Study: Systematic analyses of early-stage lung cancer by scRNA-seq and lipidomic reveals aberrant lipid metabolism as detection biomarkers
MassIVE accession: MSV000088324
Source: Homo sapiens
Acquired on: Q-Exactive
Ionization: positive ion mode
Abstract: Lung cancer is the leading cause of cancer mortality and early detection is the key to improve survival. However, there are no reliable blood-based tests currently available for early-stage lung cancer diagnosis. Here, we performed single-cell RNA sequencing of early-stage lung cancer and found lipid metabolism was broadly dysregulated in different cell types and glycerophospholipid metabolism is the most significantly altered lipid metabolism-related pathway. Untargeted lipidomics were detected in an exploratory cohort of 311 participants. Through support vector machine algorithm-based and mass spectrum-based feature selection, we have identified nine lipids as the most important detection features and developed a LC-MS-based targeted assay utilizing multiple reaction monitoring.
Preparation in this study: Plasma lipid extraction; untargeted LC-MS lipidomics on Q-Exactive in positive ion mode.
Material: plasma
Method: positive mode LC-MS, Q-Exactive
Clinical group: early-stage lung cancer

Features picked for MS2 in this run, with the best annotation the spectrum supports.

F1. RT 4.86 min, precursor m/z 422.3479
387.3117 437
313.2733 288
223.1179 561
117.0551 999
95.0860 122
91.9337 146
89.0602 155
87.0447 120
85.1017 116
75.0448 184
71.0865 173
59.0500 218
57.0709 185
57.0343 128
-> Likely formula C22H44O6 ([M+NH4]+, ion C22H48NO6+). Likely class: Glycerolipids.
Peak formulas, by exact mass: 57.0343 = C3H5O+; 57.0709 = C4H9+; 59.0500 = C3H7O+; 71.0865 = C5H11+; 75.0448 = C3H7O2+; 85.1017 = C6H13+; 87.0447 = C4H7O2+; 95.0860 = C7H11+; 117.0551 = C5H9O3+; 223.1179 = C9H19O6+; 313.2733 = C19H37O3+; 387.3117 = C22H43O5+ loss of H2O + NH3
Chance of each structure for C22H44O6 [M+NH4]+: [3-(2,3-dihydroxypropoxy)-2-hydroxypropyl] hexadecanoate, CCCCCCCCCCCCCCCC(=O)OCC(O)COCC(O)CO: 30%; CCCCCCCCCCCCCCCC(=O)OC(CO)COCC(O)CO (in silico): 4%; CC(C)CCCCCCCCCCCCC(=O)OCC(O)COCC(O)CO: 3%; [2-(2,3-dihydroxypropoxy)-3-hydroxypropyl] hexadecanoate, CCCCCCCCCCCCCCCC(=O)OCC(CO)OCC(O)CO: 3%; none of these: 60%

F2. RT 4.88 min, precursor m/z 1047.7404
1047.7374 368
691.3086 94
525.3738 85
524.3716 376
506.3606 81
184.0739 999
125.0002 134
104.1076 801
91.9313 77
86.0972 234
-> Composition C52H109N2O14P2+; not identified further. Likely class: Glycerophospholipids.
Peak formulas, by exact mass: 86.0972 = C5H12N+; 104.1076 = C5H14NO+; 125.0002 = C2H6O4P+; 184.0739 = C5H15NO4P+; 1047.7374 = precursor

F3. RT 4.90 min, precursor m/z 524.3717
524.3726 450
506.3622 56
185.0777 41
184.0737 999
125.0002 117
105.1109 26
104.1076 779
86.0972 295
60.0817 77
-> Lipid: LPC 18:0 (C26H54NO7P, [M+H]+).
Peak formulas, by exact mass: 60.0817 = C3H10N+; 86.0972 = C5H12N+; 104.1076 = C5H14NO+; 125.0002 = C2H6O4P+; 184.0737 = C5H15NO4P+; 506.3622 = C26H53NO6P+ loss of H2O; 524.3726 = precursor

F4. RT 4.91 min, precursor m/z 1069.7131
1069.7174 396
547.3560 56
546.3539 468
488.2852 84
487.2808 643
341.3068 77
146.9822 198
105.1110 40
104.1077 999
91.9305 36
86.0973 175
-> Composition C52H108N2NaO14P2+; not identified further. Likely class: Glycerophospholipids.
Peak formulas, by exact mass: 86.0973 = C5H12N+; 104.1077 = C5H14NO+; 1069.7174 = precursor

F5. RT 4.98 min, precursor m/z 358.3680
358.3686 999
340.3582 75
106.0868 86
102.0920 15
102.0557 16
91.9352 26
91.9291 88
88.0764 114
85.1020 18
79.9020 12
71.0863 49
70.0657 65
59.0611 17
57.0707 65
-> Composition C22H48NO2+; not identified further.
Peak formulas, by exact mass: 57.0707 = C4H9+; 71.0863 = C5H11+; 85.1020 = C6H13+; 340.3582 = C22H46NO+ loss of H2O; 358.3686 = precursor

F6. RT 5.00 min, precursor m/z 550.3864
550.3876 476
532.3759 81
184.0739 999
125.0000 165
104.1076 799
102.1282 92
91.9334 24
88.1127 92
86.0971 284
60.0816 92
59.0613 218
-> lysophosphatidylcholine; LPC 20:1; C28H56NO7P; [M+H]+.
Peak formulas, by exact mass: 60.0816 = C3H10N+; 86.0971 = C5H12N+; 88.1127 = C5H14N+; 102.1282 = C6H16N+; 104.1076 = C5H14NO+; 125.0000 = C2H6O4P+; 184.0739 = C5H15NO4P+; 532.3759 = C28H55NO6P+ loss of H2O; 550.3876 = precursor

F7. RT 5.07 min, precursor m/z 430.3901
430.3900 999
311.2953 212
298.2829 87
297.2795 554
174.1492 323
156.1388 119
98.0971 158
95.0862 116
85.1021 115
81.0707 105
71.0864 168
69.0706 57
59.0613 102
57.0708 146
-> Likely formula C25H51NO4 ([M+H]+, ion C25H52NO4+).
Peak formulas, by exact mass: 57.0708 = C4H9+; 69.0706 = C5H9+; 71.0864 = C5H11+; 81.0707 = C6H9+; 85.1021 = C6H13+; 95.0862 = C7H11+; 98.0971 = C6H12N+; 156.1388 = C9H18NO+; 174.1492 = C9H20NO2+; 297.2795 = C19H37O2+; 311.2953 = C20H39O2+; 430.3900 = precursor
Chance of each structure for C25H51NO4 [M+H]+: CCCCCCCCCCCCCCCC(=O)OC(C)CN(CC(C)O)CC(C)O (in silico): 13%; none of these: 87%

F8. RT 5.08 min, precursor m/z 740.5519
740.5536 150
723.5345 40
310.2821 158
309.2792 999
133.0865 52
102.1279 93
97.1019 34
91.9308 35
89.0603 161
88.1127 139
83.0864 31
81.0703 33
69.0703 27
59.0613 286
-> Likely formula C38H74O12 ([M+NH4]+, ion C38H78NO12+). Likely class: Fatty Acyls.
Peak formulas, by exact mass: 89.0603 = C4H9O2+; 133.0865 = C6H13O3+; 309.2792 = C20H37O2+; 723.5345 = C38H75O12+ loss of NH3; 740.5536 = precursor
Chance of each structure for C38H74O12 [M+NH4]+: CCCCCCCCC=CCCCCCCCC(=O)OCCOCCOCCOCCOCCOCCOCCOCCOCCOCCO (in silico): 20%; none of these: 80%

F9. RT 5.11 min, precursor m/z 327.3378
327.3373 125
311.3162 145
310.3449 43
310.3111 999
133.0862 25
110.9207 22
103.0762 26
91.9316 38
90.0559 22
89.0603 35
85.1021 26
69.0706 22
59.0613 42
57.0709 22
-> Likely formula C20H42N2O ([M+H]+, ion C20H43N2O+).
Peak formulas, by exact mass: 59.0613 = C2H7N2+; 310.3111 = C20H40NO+ loss of NH3; 327.3373 = precursor
Chance of each structure for C20H42N2O [M+H]+: N-(2-aminoethyl)octadecanamide, CCCCCCCCCCCCCCCCCC(=O)NCCN: 46%; none of these: 54%

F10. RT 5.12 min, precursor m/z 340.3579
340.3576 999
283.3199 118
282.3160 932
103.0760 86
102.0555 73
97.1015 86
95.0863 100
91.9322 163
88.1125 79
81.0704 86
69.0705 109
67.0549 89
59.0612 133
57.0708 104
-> Likely formula C22H45NO ([M+H]+, ion C22H46NO+).
Peak formulas, by exact mass: 57.0708 = C4H9+; 67.0549 = C5H7+; 69.0705 = C5H9+; 81.0704 = C6H9+; 88.1125 = C5H14N+; 95.0863 = C7H11+; 97.1015 = C7H13+; 282.3160 = C19H40N+ loss of C3H6O; 340.3576 = precursor

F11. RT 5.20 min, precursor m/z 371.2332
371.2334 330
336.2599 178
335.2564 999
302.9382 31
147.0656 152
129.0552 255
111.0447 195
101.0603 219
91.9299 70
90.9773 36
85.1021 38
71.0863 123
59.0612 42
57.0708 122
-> Likely formula C19H37ClO3 ([M+Na]+, ion C19H37ClNaO3+).
Peak formulas, by exact mass: 57.0708 = C4H9+; 71.0863 = C5H11+; 101.0603 = C5H9O2+; 335.2564 = C19H36NaO3+ loss of HCl; 371.2334 = precursor
Chance of each structure for C19H37ClO3 [M+Na]+: methyl 9-chloro-10-hydroxyoctadecanoate, CCCCCCCCC(O)C(Cl)CCCCCCCC(=O)OC: 11%; methyl 10-chloro-9-hydroxyoctadecanoate, CCCCCCCCC(Cl)C(O)CCCCCCCC(=O)OC: 9%; (3-chloro-2-hydroxypropyl) hexadecanoate, CCCCCCCCCCCCCCCC(=O)OCC(O)CCl: 8%; methyl 11-chloro-12-hydroxyoctadecanoate, CCCCCCC(O)C(Cl)CCCCCCCCCC(=O)OC: 6%; methyl 12-chloro-11-hydroxyoctadecanoate, CCCCCCC(Cl)C(O)CCCCCCCCCC(=O)OC: 5%; none of these: 61%

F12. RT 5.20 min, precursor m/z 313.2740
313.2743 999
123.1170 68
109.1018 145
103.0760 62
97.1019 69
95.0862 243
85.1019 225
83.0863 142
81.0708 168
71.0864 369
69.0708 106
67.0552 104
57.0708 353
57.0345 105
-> Composition C19H37O3+; not identified further. Likely class: Glycerolipids.
Peak formulas, by exact mass: 57.0345 = C3H5O+; 57.0708 = C4H9+; 67.0552 = C5H7+; 69.0708 = C5H9+; 71.0864 = C5H11+; 81.0708 = C6H9+; 83.0863 = C6H11+; 85.1019 = C6H13+; 95.0862 = C7H11+; 97.1019 = C7H13+; 103.0760 = C5H11O2+; 109.1018 = C8H13+; 123.1170 = C9H15+; 313.2743 = precursor

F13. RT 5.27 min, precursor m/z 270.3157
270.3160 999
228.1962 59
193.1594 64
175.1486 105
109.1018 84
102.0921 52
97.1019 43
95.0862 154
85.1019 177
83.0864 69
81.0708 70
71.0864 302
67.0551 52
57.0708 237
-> Composition C18H40N+; not identified further. Likely class: Organonitrogen compounds.
Peak formulas, by exact mass: 57.0708 = C4H9+; 71.0864 = C5H11+; 83.0864 = C6H11+; 85.1019 = C6H13+; 97.1019 = C7H13+; 270.3160 = precursor

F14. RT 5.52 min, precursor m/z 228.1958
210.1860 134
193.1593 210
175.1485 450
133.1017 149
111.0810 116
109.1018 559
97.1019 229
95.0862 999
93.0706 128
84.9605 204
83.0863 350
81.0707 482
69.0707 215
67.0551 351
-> Composition C13H26NO2+; not identified further. Likely class: Fatty Acyls.
Peak formulas, by exact mass: 67.0551 = C5H7+; 69.0707 = C5H9+; 81.0707 = C6H9+; 83.0863 = C6H11+; 93.0706 = C7H9+; 95.0862 = C7H11+; 97.1019 = C7H13+; 109.1018 = C8H13+; 111.0810 = C7H11O+; 133.1017 = C10H13+ loss of C3H13NO2; 175.1485 = C13H19+ loss of 2 H2O + NH3; 193.1593 = C13H21O+ loss of H2O + NH3; 210.1860 = C13H24NO+ loss of H2O

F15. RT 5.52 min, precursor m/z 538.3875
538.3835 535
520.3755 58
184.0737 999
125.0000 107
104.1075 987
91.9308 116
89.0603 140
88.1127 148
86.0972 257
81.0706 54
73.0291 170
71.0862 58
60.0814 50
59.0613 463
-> Fragments are those of a lysophosphatidylcholine. Mass fits LPC 19:0, C27H56NO7P, as [M+H]+. The spectrum gives chain length, not branching or attachment site.
Peak formulas, by exact mass: 60.0814 = C3H10N+; 71.0862 = C5H11+; 73.0291 = C3H5O2+; 81.0706 = C6H9+; 86.0972 = C5H12N+; 88.1127 = C5H14N+; 104.1075 = C5H14NO+; 125.0000 = C2H6O4P+; 184.0737 = C5H15NO4P+; 520.3755 = C27H55NO6P+ loss of H2O; 538.3835 = precursor

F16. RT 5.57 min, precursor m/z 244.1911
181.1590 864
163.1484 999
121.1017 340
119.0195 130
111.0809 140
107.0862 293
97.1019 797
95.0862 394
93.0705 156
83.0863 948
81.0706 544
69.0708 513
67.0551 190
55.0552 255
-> Likely formula C13H25NO3 ([M+H]+, ion C13H26NO3+).
Peak formulas, by exact mass: 55.0552 = C4H7+; 67.0551 = C5H7+; 69.0708 = C5H9+; 81.0706 = C6H9+; 83.0863 = C6H11+; 93.0705 = C7H9+; 95.0862 = C7H11+; 97.1019 = C7H13+; 107.0862 = C8H11+; 111.0809 = C7H11O+; 121.1017 = C9H13+; 163.1484 = C12H19+ loss of CH7NO3; 181.1590 = C12H21O+ loss of CH5NO2
Chance of each structure for C13H25NO3 [M+H]+: 13-amino-13-oxotridecanoic acid, NC(=O)CCCCCCCCCCCC(=O)O (in silico): 13%; none of these: 87%

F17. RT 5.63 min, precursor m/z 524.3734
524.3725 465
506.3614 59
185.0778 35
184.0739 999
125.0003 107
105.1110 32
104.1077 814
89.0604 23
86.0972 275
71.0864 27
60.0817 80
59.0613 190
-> lysophosphatidylcholine; LPC 18:0; C26H54NO7P; [M+H]+.
Peak formulas, by exact mass: 60.0817 = C3H10N+; 86.0972 = C5H12N+; 104.1077 = C5H14NO+; 125.0003 = C2H6O4P+; 184.0739 = C5H15NO4P+; 506.3614 = C26H53NO6P+ loss of H2O; 524.3725 = precursor

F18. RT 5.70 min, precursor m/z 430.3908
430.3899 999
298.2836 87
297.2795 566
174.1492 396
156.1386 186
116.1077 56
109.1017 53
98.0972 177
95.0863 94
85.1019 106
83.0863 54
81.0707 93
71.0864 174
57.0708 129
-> Likely formula C25H51NO4 ([M+H]+, ion C25H52NO4+). Likely class: Fatty Acyls.
Peak formulas, by exact mass: 57.0708 = C4H9+; 71.0864 = C5H11+; 81.0707 = C6H9+; 83.0863 = C6H11+; 85.1019 = C6H13+; 95.0863 = C7H11+; 98.0972 = C6H12N+; 109.1017 = C8H13+; 116.1077 = C6H14NO+; 156.1386 = C9H18NO+; 174.1492 = C9H20NO2+; 297.2795 = C19H37O2+; 430.3899 = precursor
Chance of each structure for C25H51NO4 [M+H]+: CCCCCCCCCCCCCCCC(=O)OC(C)CN(CC(C)O)CC(C)O (in silico): 19%; none of these: 81%

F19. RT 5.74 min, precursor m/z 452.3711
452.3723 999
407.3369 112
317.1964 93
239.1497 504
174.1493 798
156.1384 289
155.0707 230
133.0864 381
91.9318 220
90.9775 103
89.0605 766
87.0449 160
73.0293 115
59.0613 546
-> Composition C25H51NNaO4+; not identified further. This ion alone may not settle the call.
Peak formulas, by exact mass: 73.0293 = C3H5O2+; 87.0449 = C4H7O2+; 155.0707 = C8H11O3+; 156.1384 = C9H18NO+; 174.1493 = C9H20NO2+; 452.3723 = precursor

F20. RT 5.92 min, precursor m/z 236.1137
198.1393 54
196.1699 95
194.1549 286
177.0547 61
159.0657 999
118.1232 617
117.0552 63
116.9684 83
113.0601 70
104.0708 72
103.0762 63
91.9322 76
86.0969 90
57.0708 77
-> Composition C9H18NO6+; not identified further.
Peak formulas, by exact mass: 57.0708 = C4H9+; 103.0762 = C5H11O2+; 113.0601 = C6H9O2+; 117.0552 = C5H9O3+; 159.0657 = C7H11O4+ loss of C2H7NO2

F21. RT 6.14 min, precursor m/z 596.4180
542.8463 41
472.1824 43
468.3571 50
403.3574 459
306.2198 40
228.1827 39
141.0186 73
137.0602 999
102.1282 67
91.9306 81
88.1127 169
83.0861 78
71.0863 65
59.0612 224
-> Likely formula C33H54O8 ([M+NH4]+, ion C33H58NO8+).
Peak formulas, by exact mass: 71.0863 = C5H11+; 83.0861 = C6H11+; 137.0602 = C8H9O2+; 141.0186 = C6H5O4+; 403.3574 = C27H47O2+; 468.3571 = C23H50NO8+

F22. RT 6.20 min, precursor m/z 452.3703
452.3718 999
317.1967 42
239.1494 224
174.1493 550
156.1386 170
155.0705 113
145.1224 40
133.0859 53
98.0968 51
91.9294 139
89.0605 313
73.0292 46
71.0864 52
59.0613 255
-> Likely formula C25H51NO4 ([M+Na]+, ion C25H51NNaO4+). Likely class: Fatty Acyls. This ion alone may not settle the call.
Peak formulas, by exact mass: 71.0864 = C5H11+; 73.0292 = C3H5O2+; 98.0968 = C6H12N+; 145.1224 = C8H17O2+; 155.0705 = C8H11O3+; 156.1386 = C9H18NO+; 174.1493 = C9H20NO2+; 452.3718 = precursor

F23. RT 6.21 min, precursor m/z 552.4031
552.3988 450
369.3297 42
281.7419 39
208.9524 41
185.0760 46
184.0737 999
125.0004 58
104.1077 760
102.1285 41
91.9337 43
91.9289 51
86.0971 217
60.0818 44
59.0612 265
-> Lipid: LPC 20:0 (C28H58NO7P, [M+H]+).
Peak formulas, by exact mass: 60.0818 = C3H10N+; 86.0971 = C5H12N+; 102.1285 = C6H16N+; 104.1077 = C5H14NO+; 125.0004 = C2H6O4P+; 184.0737 = C5H15NO4P+

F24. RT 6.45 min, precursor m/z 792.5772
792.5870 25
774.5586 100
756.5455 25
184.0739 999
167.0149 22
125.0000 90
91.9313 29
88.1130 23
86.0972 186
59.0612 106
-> [M+H]+ of PC 34:1;O2, C42H82NO10P.
Peak formulas, by exact mass: 86.0972 = C5H12N+; 125.0000 = C2H6O4P+; 184.0739 = C5H15NO4P+; 792.5870 = precursor

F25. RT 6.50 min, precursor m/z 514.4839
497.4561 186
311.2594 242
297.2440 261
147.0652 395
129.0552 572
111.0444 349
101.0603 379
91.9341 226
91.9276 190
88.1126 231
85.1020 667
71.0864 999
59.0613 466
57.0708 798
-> Composition C31H64NO4+; not identified further.
Peak formulas, by exact mass: 57.0708 = C4H9+; 71.0864 = C5H11+; 85.1020 = C6H13+; 101.0603 = C5H9O2+; 111.0444 = C6H7O2+; 129.0552 = C6H9O3+; 147.0652 = C6H11O4+; 497.4561 = C31H61O4+ loss of NH3

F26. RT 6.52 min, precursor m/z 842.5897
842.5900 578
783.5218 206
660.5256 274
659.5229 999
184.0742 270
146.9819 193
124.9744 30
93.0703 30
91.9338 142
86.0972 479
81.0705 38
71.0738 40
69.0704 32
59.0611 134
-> Formula only (level 4): C44H86NO10P, [M+Na]+.
Peak formulas, by exact mass: 86.0972 = C5H12N+; 146.9819 = C2H5NaO4P+; 783.5218 = C41H77NaO10P+ loss of C3H9N; 842.5900 = precursor

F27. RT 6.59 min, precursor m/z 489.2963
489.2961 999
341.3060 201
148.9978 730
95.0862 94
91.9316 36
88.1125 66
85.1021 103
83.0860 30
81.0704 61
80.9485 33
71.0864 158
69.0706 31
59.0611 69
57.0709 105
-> Likely formula C23H47O7P ([M+Na]+, ion C23H47NaO7P+). Likely class: Glycerophospholipids.
Peak formulas, by exact mass: 57.0709 = C4H9+; 69.0706 = C5H9+; 71.0864 = C5H11+; 81.0704 = C6H9+; 83.0860 = C6H11+; 85.1021 = C6H13+; 95.0862 = C7H11+; 148.9978 = C2H7NaO4P+; 341.3060 = C21H41O3+; 489.2961 = precursor
Chance of each structure for C23H47O7P [M+Na]+: CCCCCCCCCCCCCCCCCC(=O)OCC(O)COP(=O)(OC)OC (in silico): 13%; CCCCCCCCCCCCCCCCCC(=O)OCC(O)COP(=O)(O)OCC (in silico): 7%; none of these: 80%

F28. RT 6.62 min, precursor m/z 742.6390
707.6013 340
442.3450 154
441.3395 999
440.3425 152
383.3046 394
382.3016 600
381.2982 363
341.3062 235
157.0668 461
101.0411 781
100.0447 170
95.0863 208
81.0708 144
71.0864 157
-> Level 4: C47H84NO5+.
Peak formulas, by exact mass: 71.0864 = C5H11+; 81.0708 = C6H9+; 95.0863 = C7H11+; 157.0668 = C11H9O+; 341.3062 = C21H41O3+; 440.3425 = C25H46NO5+; 441.3395 = C29H45O3+; 707.6013 = C47H79O4+ loss of H2O + NH3

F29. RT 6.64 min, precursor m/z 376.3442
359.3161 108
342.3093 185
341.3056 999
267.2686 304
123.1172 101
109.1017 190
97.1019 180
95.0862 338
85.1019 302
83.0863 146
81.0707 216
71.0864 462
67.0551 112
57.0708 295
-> Tentative: MG 18:0 (C21H42O4, [M+NH4]+). Class: monoacylglycerol.
Peak formulas, by exact mass: 71.0864 = C5H11+; 81.0707 = C6H9+; 83.0863 = C6H11+; 85.1019 = C6H13+; 95.0862 = C7H11+; 97.1019 = C7H13+; 109.1017 = C8H13+; 123.1172 = C9H15+; 267.2686 = C18H35O+; 341.3056 = C21H41O3+ loss of H2O + NH3

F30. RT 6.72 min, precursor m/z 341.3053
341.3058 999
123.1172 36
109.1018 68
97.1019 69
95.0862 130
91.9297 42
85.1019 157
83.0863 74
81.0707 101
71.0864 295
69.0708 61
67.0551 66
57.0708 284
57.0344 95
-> Composition C21H41O3+; not identified further. Likely class: Glycerolipids. Possibly formed in the source.
Peak formulas, by exact mass: 57.0344 = C3H5O+; 57.0708 = C4H9+; 67.0551 = C5H7+; 69.0708 = C5H9+; 71.0864 = C5H11+; 81.0707 = C6H9+; 83.0863 = C6H11+; 85.1019 = C6H13+; 95.0862 = C7H11+; 97.1019 = C7H13+; 109.1018 = C8H13+; 123.1172 = C9H15+; 341.3058 = precursor

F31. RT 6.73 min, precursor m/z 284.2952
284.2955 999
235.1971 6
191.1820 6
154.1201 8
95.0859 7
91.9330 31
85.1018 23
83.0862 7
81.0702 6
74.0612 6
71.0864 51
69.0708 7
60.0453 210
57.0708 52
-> Likely formula C18H37NO ([M+H]+, ion C18H38NO+).
Peak formulas, by exact mass: 57.0708 = C4H9+; 60.0453 = C2H6NO+; 71.0864 = C5H11+; 85.1018 = C6H13+; 284.2955 = precursor
Chance of each structure for C18H37NO [M+H]+: N-hexadecylacetamide, CCCCCCCCCCCCCCCCNC(C)=O: 40%; none of these: 60%

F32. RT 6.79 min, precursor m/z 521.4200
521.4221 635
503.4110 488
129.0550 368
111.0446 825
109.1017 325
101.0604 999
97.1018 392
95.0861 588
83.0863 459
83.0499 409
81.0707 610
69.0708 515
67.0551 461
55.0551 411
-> Level 4: C32H57O5+.
Peak formulas, by exact mass: 55.0551 = C4H7+; 67.0551 = C5H7+; 69.0708 = C5H9+; 81.0707 = C6H9+; 83.0499 = C5H7O+; 83.0863 = C6H11+; 95.0861 = C7H11+; 97.1018 = C7H13+; 101.0604 = C5H9O2+; 109.1017 = C8H13+; 111.0446 = C6H7O2+; 129.0550 = C6H9O3+; 503.4110 = C32H55O4+ loss of H2O; 521.4221 = precursor

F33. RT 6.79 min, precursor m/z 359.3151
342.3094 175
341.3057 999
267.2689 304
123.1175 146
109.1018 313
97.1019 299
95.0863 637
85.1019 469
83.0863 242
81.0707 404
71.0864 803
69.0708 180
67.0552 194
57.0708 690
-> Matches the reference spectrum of MG 18:0: C21H42O4, ion [M+H]+.
Peak formulas, by exact mass: 57.0708 = C4H9+; 67.0552 = C5H7+; 69.0708 = C5H9+; 71.0864 = C5H11+; 81.0707 = C6H9+; 83.0863 = C6H11+; 85.1019 = C6H13+; 95.0863 = C7H11+; 97.1019 = C7H13+; 109.1018 = C8H13+; 123.1175 = C9H15+; 267.2689 = C18H35O+ loss of C3H8O3; 341.3057 = C21H41O3+ loss of H2O
